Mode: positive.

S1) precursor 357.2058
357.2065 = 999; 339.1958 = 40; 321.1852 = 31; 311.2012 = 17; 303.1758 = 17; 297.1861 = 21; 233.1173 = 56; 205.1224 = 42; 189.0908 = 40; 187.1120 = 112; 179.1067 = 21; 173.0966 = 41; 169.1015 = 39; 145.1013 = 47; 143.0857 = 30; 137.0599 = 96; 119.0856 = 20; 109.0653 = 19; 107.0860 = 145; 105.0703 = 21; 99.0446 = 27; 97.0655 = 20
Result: Composition C22H29O4+; not identified further. Estimated probability 1.00. Retention time: 3.2 min.
Peaks: m/z 97.0655 C6H9O+; m/z 99.0446 C5H7O2+; m/z 105.0703 C8H9+; m/z 107.0860 C8H11+; m/z 109.0653 C7H9O+; m/z 119.0856 C9H11+; m/z 137.0599 C8H9O2+; m/z 143.0857 C11H11+; m/z 145.1013 C11H13+; m/z 169.1015 C13H13+ (C9H16O4 lost); m/z 173.0966 C12H13O+ (C10H16O3 lost); m/z 179.1067 C11H15O2+ (C11H14O2 lost); m/z 187.1120 C13H15O+ (C9H14O3 lost); m/z 189.0908 C12H13O2+ (C10H16O2 lost); m/z 205.1224 C13H17O2+ (C9H12O2 lost); m/z 233.1173 C14H17O3+ (C8H12O lost); m/z 297.1861 C20H25O2+ (C2H4O2 lost); m/z 303.1758 C22H23O+ (3 H2O lost); m/z 311.2012 C21H27O2+ (CH2O2 lost); m/z 321.1852 C22H25O2+ (2 H2O lost); m/z 339.1958 C22H27O3+ (H2O lost); m/z 357.2065 C22H29O4+ precursor

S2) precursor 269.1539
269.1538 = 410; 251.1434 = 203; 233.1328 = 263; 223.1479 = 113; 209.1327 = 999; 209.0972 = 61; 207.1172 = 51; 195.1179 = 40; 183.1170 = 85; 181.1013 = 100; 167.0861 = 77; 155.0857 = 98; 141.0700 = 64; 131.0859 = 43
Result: Composition C18H21O2+; not identified further. Estimated probability 0.98. Retention time: 3.5 min.
Peaks: m/z 131.0859 C10H11+ (C8H10O2 lost); m/z 141.0700 C11H9+ (C7H12O2 lost); m/z 155.0857 C12H11+ (C6H10O2 lost); m/z 167.0861 C13H11+ (C5H10O2 lost); m/z 181.1013 C14H13+ (C4H8O2 lost); m/z 183.1170 C14H15+ (C4H6O2 lost); m/z 195.1179 C15H15+ (C3H6O2 lost); m/z 207.1172 C16H15+ (C2H6O2 lost); m/z 209.0972 C15H13O+ (C3H8O lost); m/z 209.1327 C16H17+ (C2H4O2 lost); m/z 223.1479 C17H19+ (CH2O2 lost); m/z 233.1328 C18H17+ (2 H2O lost); m/z 251.1434 C18H19O+ (H2O lost); m/z 269.1538 C18H21O2+ precursor

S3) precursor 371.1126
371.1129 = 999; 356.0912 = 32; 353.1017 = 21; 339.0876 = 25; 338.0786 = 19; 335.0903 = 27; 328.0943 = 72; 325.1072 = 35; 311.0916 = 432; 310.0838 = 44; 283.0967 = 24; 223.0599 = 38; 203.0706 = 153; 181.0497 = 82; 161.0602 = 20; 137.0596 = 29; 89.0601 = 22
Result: Composition C20H19O7+; not identified further. Estimated probability 0.99. Retention time: 3.4 min.
Peaks: m/z 89.0601 C4H9O2+; m/z 137.0596 C8H9O2+; m/z 161.0602 C10H9O2+; m/z 181.0497 C9H9O4+ (C11H10O3 lost); m/z 203.0706 C12H11O3+ (C8H8O4 lost); m/z 223.0599 C11H11O5+ (C9H8O2 lost); m/z 283.0967 C17H15O4+ (C3H4O3 lost); m/z 310.0838 C18H14O5+•; m/z 311.0916 C18H15O5+ (C2H4O2 lost); m/z 325.1072 C19H17O5+ (CH2O2 lost); m/z 328.0943 C18H16O6+•; m/z 339.0876 C19H15O6+ (CH4O lost); m/z 353.1017 C20H17O6+ (H2O lost); m/z 371.1129 C20H19O7+ precursor

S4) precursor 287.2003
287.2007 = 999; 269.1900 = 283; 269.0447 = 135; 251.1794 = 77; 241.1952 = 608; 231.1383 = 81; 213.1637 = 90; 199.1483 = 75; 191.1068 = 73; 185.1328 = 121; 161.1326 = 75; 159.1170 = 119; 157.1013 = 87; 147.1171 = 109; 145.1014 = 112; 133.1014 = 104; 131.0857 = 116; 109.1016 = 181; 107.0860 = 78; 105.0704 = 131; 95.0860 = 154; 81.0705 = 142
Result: Composition C19H27O2+; not identified further. Estimated probability 1.00. Retention time: 3.2 min.
Peaks: m/z 81.0705 C6H9+; m/z 95.0860 C7H11+ (C12H16O2 lost); m/z 105.0704 C8H9+ (C11H18O2 lost); m/z 107.0860 C8H11+ (C11H16O2 lost); m/z 109.1016 C8H13+ (C11H14O2 lost); m/z 131.0857 C10H11+ (C9H16O2 lost); m/z 133.1014 C10H13+ (C9H14O2 lost); m/z 145.1014 C11H13+ (C8H14O2 lost); m/z 147.1171 C11H15+ (C8H12O2 lost); m/z 157.1013 C12H13+ (C7H14O2 lost); m/z 159.1170 C12H15+ (C7H12O2 lost); m/z 161.1326 C12H17+ (C7H10O2 lost); m/z 185.1328 C14H17+ (C5H10O2 lost); m/z 191.1068 C12H15O2+ (C7H12 lost); m/z 199.1483 C15H19+ (C4H8O2 lost); m/z 213.1637 C16H21+ (C3H6O2 lost); m/z 231.1383 C15H19O2+ (C4H8 lost); m/z 241.1952 C18H25+ (CH2O2 lost); m/z 251.1794 C19H23+ (2 H2O lost); m/z 269.1900 C19H25O+ (H2O lost); m/z 287.2007 C19H27O2+ precursor

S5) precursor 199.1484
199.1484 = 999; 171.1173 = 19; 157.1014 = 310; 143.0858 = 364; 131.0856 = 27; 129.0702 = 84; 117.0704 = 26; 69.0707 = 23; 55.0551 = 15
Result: Composition C15H19+; not identified further. Estimated probability 1.00. Retention time: 3.6 min.
Peaks: m/z 55.0551 C4H7+ (C11H12 lost); m/z 69.0707 C5H9+ (C10H10 lost); m/z 117.0704 C9H9+ (C6H10 lost); m/z 129.0702 C10H9+ (C5H10 lost); m/z 131.0856 C10H11+ (C5H8 lost); m/z 143.0858 C11H11+ (C4H8 lost); m/z 157.1014 C12H13+ (C3H6 lost); m/z 171.1173 C13H15+ (C2H4 lost); m/z 199.1484 C15H19+ precursor

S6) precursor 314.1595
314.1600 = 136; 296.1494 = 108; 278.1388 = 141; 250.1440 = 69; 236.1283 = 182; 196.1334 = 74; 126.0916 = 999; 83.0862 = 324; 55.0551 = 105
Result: Composition C15H24NO6+; not identified further. Estimated probability 0.97. Retention time: 3.0 min.
Peaks: m/z 55.0551 C4H7+; m/z 83.0862 C6H11+; m/z 126.0916 C7H12NO+ (C8H12O5 lost); m/z 196.1334 C11H18NO2+ (C4H6O4 lost); m/z 236.1283 C13H18NO3+ (C2H6O3 lost); m/z 250.1440 C14H20NO3+ (CH2O2 + H2O lost); m/z 278.1388 C15H20NO4+ (2 H2O lost); m/z 296.1494 C15H22NO5+ (H2O lost); m/z 314.1600 C15H24NO6+ precursor

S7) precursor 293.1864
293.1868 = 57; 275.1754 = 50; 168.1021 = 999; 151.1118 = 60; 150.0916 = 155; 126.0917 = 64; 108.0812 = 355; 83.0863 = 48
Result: Composition C16H25N2O3+; not identified further. Estimated probability 0.98. Retention time: 3.5 min.
Peaks: m/z 83.0863 C6H11+; m/z 108.0812 C7H10N+ (C9H15NO3 lost); m/z 126.0917 C7H12NO+ (C9H13NO2 lost); m/z 150.0916 C9H12NO+ (C7H13NO2 lost); m/z 151.1118 C10H15O+ (C6H10N2O2 lost); m/z 168.1021 C9H14NO2+ (C7H11NO lost); m/z 275.1754 C16H23N2O2+ (H2O lost); m/z 293.1868 C16H25N2O3+ precursor

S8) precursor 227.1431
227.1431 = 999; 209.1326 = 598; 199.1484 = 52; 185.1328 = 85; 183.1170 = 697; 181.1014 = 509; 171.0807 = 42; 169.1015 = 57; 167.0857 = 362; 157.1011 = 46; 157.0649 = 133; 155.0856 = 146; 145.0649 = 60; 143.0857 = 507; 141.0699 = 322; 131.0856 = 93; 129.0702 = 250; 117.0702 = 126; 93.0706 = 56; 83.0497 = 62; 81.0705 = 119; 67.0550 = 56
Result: Composition C16H19O+; not identified further. Estimated probability 1.00. Retention time: 3.6 min.
Peaks: m/z 67.0550 C5H7+ (C11H12O lost); m/z 81.0705 C6H9+ (C10H10O lost); m/z 83.0497 C5H7O+ (C11H12 lost); m/z 93.0706 C7H9+ (C9H10O lost); m/z 117.0702 C9H9+ (C7H10O lost); m/z 129.0702 C10H9+ (C6H10O lost); m/z 131.0856 C10H11+ (C6H8O lost); m/z 141.0699 C11H9+ (C5H10O lost); m/z 143.0857 C11H11+ (C5H8O lost); m/z 145.0649 C10H9O+ (C6H10 lost); m/z 155.0856 C12H11+ (C4H8O lost); m/z 157.0649 C11H9O+ (C5H10 lost); m/z 157.1011 C12H13+ (C4H6O lost); m/z 167.0857 C13H11+ (C3H8O lost); m/z 169.1015 C13H13+ (C3H6O lost); m/z 171.0807 C12H11O+ (C4H8 lost); m/z 181.1014 C14H13+ (C2H6O lost); m/z 183.1170 C14H15+ (C2H4O lost); m/z 185.1328 C14H17+ (C2H2O lost); m/z 199.1484 C15H19+ (CO lost); m/z 209.1326 C16H17+ (H2O lost); m/z 227.1431 C16H19O+ precursor

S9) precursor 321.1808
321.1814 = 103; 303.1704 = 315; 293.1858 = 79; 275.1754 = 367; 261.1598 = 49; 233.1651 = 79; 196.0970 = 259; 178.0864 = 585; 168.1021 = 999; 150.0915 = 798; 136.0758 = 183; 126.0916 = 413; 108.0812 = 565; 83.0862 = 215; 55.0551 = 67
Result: Composition C17H25N2O4+; not identified further. Estimated probability 1.00. Retention time: 3.3 min.
Peaks: m/z 55.0551 C4H7+; m/z 83.0862 C6H11+; m/z 108.0812 C7H10N+; m/z 126.0916 C7H12NO+ (C10H13NO3 lost); m/z 136.0758 C8H10NO+ (C9H15NO3 lost); m/z 150.0915 C9H12NO+ (C8H13NO3 lost); m/z 168.1021 C9H14NO2+ (C8H11NO2 lost); m/z 178.0864 C10H12NO2+ (C7H13NO2 lost); m/z 196.0970 C10H14NO3+ (C7H11NO lost); m/z 233.1651 C14H21N2O+ (C3H4O3 lost); m/z 261.1598 C15H21N2O2+ (C2H4O2 lost); m/z 275.1754 C16H23N2O2+ (CH2O2 lost); m/z 293.1858 C16H25N2O3+ (CO lost); m/z 303.1704 C17H23N2O3+ (H2O lost); m/z 321.1814 C17H25N2O4+ precursor

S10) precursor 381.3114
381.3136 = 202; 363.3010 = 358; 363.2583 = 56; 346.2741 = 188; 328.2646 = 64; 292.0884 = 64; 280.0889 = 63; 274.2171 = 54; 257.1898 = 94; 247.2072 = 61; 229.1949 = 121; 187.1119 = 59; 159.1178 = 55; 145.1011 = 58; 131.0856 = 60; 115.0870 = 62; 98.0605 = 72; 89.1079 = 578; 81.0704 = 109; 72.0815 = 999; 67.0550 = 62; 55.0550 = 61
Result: Likely formula C22H40N2O3 ([M+H]+, ion C22H41N2O3+). Estimated probability 0.80. Retention time: 3.6 min.
Peaks: m/z 55.0550 C4H7+; m/z 67.0550 C5H7+; m/z 72.0815 C4H10N+; m/z 81.0704 C6H9+; m/z 89.1079 C4H13N2+; m/z 98.0605 C5H8NO+; m/z 115.0870 C5H11N2O+; m/z 131.0856 C10H11+; m/z 145.1011 C11H13+; m/z 159.1178 C12H15+; m/z 187.1119 C13H15O+ (C9H26N2O2 lost); m/z 247.2072 C17H27O+ (C5H14N2O2 lost); m/z 328.2646 C22H34NO+ (2 H2O + NH3 lost); m/z 346.2741 C22H36NO2+ (H2O + NH3 lost); m/z 363.3010 C22H39N2O2+ (H2O lost); m/z 381.3136 C22H41N2O3+ precursor
Chance of each structure for C22H40N2O3 [M+H]+: CCCCCC(O)C=CC1CCC(=O)C1CCCCC(=O)NCCCCN (in silico), p=11%; none of these, p=89%

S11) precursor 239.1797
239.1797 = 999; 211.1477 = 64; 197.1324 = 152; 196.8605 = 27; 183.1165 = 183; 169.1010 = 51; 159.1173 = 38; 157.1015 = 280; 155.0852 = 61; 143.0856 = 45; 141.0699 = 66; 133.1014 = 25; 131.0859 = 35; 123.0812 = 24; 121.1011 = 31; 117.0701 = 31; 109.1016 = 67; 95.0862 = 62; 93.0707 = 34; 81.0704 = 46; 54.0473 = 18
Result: Composition C18H23+; not identified further. Estimated probability 1.00. Retention time: 3.5 min.
Peaks: m/z 81.0704 C6H9+ (C12H14 lost); m/z 93.0707 C7H9+ (C11H14 lost); m/z 95.0862 C7H11+ (C11H12 lost); m/z 109.1016 C8H13+ (C10H10 lost); m/z 117.0701 C9H9+ (C9H14 lost); m/z 121.1011 C9H13+ (C9H10 lost); m/z 131.0859 C10H11+ (C8H12 lost); m/z 133.1014 C10H13+ (C8H10 lost); m/z 141.0699 C11H9+ (C7H14 lost); m/z 143.0856 C11H11+ (C7H12 lost); m/z 155.0852 C12H11+ (C6H12 lost); m/z 157.1015 C12H13+ (C6H10 lost); m/z 159.1173 C12H15+ (C6H8 lost); m/z 169.1010 C13H13+ (C5H10 lost); m/z 183.1165 C14H15+ (C4H8 lost); m/z 197.1324 C15H17+ (C3H6 lost); m/z 239.1797 C18H23+ precursor

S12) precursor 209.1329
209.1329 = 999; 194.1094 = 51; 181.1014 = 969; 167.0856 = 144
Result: Composition C16H17+; not identified further. Estimated probability 0.99. Retention time: 3.6 min.
Peaks: m/z 167.0856 C13H11+ (C3H6 lost); m/z 181.1014 C14H13+ (C2H4 lost); m/z 209.1329 C16H17+ precursor

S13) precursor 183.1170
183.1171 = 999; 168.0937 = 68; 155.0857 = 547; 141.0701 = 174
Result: Ion formula probably C14H15+. Estimated probability 0.83. Retention time: 3.6 min.
Peaks: m/z 141.0701 C11H9+ (C3H6 lost); m/z 155.0857 C12H11+ (C2H4 lost); m/z 168.0937 C13H12+•; m/z 183.1171 C14H15+ precursor

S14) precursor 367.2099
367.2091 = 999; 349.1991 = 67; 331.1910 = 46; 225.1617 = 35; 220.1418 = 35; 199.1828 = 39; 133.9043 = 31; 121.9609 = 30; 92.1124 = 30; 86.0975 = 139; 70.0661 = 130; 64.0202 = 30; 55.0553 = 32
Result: No confident match or formula. Retention time: 3.5 min.

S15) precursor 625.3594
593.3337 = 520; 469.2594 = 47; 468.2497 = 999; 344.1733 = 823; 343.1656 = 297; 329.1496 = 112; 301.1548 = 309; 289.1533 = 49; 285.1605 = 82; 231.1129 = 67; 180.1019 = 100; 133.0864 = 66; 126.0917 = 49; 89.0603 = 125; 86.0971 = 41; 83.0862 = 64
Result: Likely formula C34H48N4O7 ([M+H]+, ion C34H49N4O7+). Likely class: Tetrapyrroles and derivatives. Estimated probability 0.97. Retention time: 3.4 min.
Peaks: m/z 83.0862 C6H11+; m/z 86.0971 C5H12N+; m/z 126.0917 C7H12NO+; m/z 180.1019 C10H14NO2+; m/z 231.1129 C13H15N2O2+; m/z 285.1605 C17H21N2O2+; m/z 301.1548 C17H21N2O3+; m/z 329.1496 C18H21N2O4+; m/z 343.1656 C19H23N2O4+; m/z 344.1733 C19H24N2O4+•; m/z 468.2497 C26H34N3O5+ (C8H15NO2 lost); m/z 469.2594 C28H37O6+ (C6H12N4O lost); m/z 593.3337 C33H45N4O6+ (CH4O lost)

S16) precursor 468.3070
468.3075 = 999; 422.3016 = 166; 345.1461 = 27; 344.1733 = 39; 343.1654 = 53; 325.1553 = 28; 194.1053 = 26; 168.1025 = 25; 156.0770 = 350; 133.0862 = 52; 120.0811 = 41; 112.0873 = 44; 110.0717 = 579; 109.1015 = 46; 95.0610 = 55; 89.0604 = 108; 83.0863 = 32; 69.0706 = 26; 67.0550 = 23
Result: Likely formula C24H41N3O6 ([M+H]+, ion C24H42N3O6+). Estimated probability 0.91. Retention time: 3.3 min.
Peaks: m/z 67.0550 C5H7+; m/z 69.0706 C5H9+; m/z 83.0863 C6H11+; m/z 95.0610 C5H7N2+; m/z 109.1015 C8H13+; m/z 110.0717 C5H8N3+; m/z 112.0873 C5H10N3+; m/z 120.0811 C8H10N+; m/z 156.0770 C6H10N3O2+; m/z 168.1025 C9H14NO2+; m/z 422.3016 C23H40N3O4+ (CH2O2 lost); m/z 468.3075 C24H42N3O6+ precursor

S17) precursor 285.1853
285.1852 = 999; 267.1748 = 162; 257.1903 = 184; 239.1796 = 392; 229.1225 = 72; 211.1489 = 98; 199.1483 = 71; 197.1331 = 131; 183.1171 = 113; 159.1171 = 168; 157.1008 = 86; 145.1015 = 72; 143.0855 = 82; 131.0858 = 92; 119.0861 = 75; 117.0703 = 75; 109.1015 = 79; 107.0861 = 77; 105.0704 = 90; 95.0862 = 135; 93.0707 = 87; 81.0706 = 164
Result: Composition C19H25O2+; not identified further. Estimated probability 1.00. Retention time: 3.5 min.
Peaks: m/z 81.0706 C6H9+; m/z 93.0707 C7H9+ (C12H16O2 lost); m/z 95.0862 C7H11+ (C12H14O2 lost); m/z 105.0704 C8H9+ (C11H16O2 lost); m/z 107.0861 C8H11+ (C11H14O2 lost); m/z 109.1015 C8H13+ (C11H12O2 lost); m/z 117.0703 C9H9+ (C10H16O2 lost); m/z 119.0861 C9H11+ (C10H14O2 lost); m/z 131.0858 C10H11+ (C9H14O2 lost); m/z 143.0855 C11H11+ (C8H14O2 lost); m/z 145.1015 C11H13+ (C8H12O2 lost); m/z 157.1008 C12H13+ (C7H12O2 lost); m/z 159.1171 C12H15+ (C7H10O2 lost); m/z 183.1171 C14H15+ (C5H10O2 lost); m/z 197.1331 C15H17+ (C4H8O2 lost); m/z 199.1483 C15H19+ (C4H6O2 lost); m/z 211.1489 C16H19+ (C3H6O2 lost); m/z 229.1225 C15H17O2+ (C4H8 lost); m/z 239.1796 C18H23+ (CH2O2 lost); m/z 257.1903 C18H25O+ (CO lost); m/z 267.1748 C19H23O+ (H2O lost); m/z 285.1852 C19H25O2+ precursor

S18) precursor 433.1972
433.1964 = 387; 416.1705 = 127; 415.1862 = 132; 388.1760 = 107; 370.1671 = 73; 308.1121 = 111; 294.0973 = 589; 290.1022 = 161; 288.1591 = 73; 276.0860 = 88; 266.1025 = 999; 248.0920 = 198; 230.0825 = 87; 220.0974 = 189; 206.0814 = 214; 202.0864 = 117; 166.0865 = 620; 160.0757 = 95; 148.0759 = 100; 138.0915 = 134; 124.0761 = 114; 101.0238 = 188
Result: Composition C22H29N2O7+; not identified further. Estimated probability 0.98. Retention time: 3.5 min.
Peaks: m/z 101.0238 C4H5O3+; m/z 124.0761 C7H10NO+; m/z 138.0915 C8H12NO+; m/z 148.0759 C9H10NO+; m/z 160.0757 C10H10NO+; m/z 166.0865 C9H12NO2+; m/z 202.0864 C12H12NO2+; m/z 206.0814 C11H12NO3+; m/z 220.0974 C12H14NO3+; m/z 230.0825 C13H12NO3+; m/z 248.0920 C13H14NO4+ (C9H15NO3 lost); m/z 266.1025 C13H16NO5+ (C9H13NO2 lost); m/z 290.1022 C15H16NO5+ (C7H13NO2 lost); m/z 294.0973 C14H16NO6+ (C8H13NO lost); m/z 370.1671 C21H24NO5+ (CH5NO2 lost); m/z 388.1760 C21H26NO6+ (CH3NO lost); m/z 415.1862 C22H27N2O6+ (H2O lost); m/z 416.1705 C22H26NO7+ (NH3 lost); m/z 433.1964 C22H29N2O7+ precursor

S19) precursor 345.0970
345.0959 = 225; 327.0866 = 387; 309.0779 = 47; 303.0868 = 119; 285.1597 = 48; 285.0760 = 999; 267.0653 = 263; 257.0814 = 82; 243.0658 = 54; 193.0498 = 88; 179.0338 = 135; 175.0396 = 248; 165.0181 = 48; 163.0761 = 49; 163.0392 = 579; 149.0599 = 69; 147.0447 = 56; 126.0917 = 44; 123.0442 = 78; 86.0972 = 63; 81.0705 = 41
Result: Composition C18H17O7+; not identified further. Estimated probability 0.99. Retention time: 3.5 min.
Peaks: m/z 81.0705 C6H9+; m/z 123.0442 C7H7O2+; m/z 147.0447 C9H7O2+ (C9H10O5 lost); m/z 149.0599 C9H9O2+ (C9H8O5 lost); m/z 163.0392 C9H7O3+ (C9H10O4 lost); m/z 163.0761 C10H11O2+ (C8H6O5 lost); m/z 165.0181 C8H5O4+ (C10H12O3 lost); m/z 175.0396 C10H7O3+ (C8H10O4 lost); m/z 179.0338 C9H7O4+ (C9H10O3 lost); m/z 193.0498 C10H9O4+ (C8H8O3 lost); m/z 243.0658 C14H11O4+ (C4H6O3 lost); m/z 257.0814 C15H13O4+ (C3H4O3 lost); m/z 267.0653 C16H11O4+ (C2H6O3 lost); m/z 285.0760 C16H13O5+ (C2H4O2 lost); m/z 303.0868 C16H15O6+ (C2H2O lost); m/z 309.0779 C18H13O5+ (2 H2O lost); m/z 327.0866 C18H15O6+ (H2O lost); m/z 345.0959 C18H17O7+ precursor

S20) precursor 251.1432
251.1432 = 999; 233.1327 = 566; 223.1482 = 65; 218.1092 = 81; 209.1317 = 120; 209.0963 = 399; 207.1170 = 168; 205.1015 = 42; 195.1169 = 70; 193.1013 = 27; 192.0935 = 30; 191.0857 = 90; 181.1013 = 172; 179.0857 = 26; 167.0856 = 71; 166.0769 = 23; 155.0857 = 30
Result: Composition C18H19O+; not identified further. Estimated probability 0.99. Retention time: 3.6 min.
Peaks: m/z 155.0857 C12H11+ (C6H8O lost); m/z 167.0856 C13H11+ (C5H8O lost); m/z 179.0857 C14H11+ (C4H8O lost); m/z 181.1013 C14H13+ (C4H6O lost); m/z 191.0857 C15H11+ (C3H8O lost); m/z 193.1013 C15H13+ (C3H6O lost); m/z 195.1169 C15H15+ (C3H4O lost); m/z 205.1015 C16H13+ (C2H6O lost); m/z 207.1170 C16H15+ (C2H4O lost); m/z 209.0963 C15H13O+ (C3H6 lost); m/z 218.1092 C17H14+•; m/z 223.1482 C17H19+ (CO lost); m/z 233.1327 C18H17+ (H2O lost); m/z 251.1432 C18H19O+ precursor

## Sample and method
Source: Homo sapiens
Instrument: Q Exactive
Clinical group: rheumatoid arthritis
Treatment: anti-inflammatory diet
Time: visit T1
Method: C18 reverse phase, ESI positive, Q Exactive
Material: feces
Extract: methanol-water (1:1)
Dataset: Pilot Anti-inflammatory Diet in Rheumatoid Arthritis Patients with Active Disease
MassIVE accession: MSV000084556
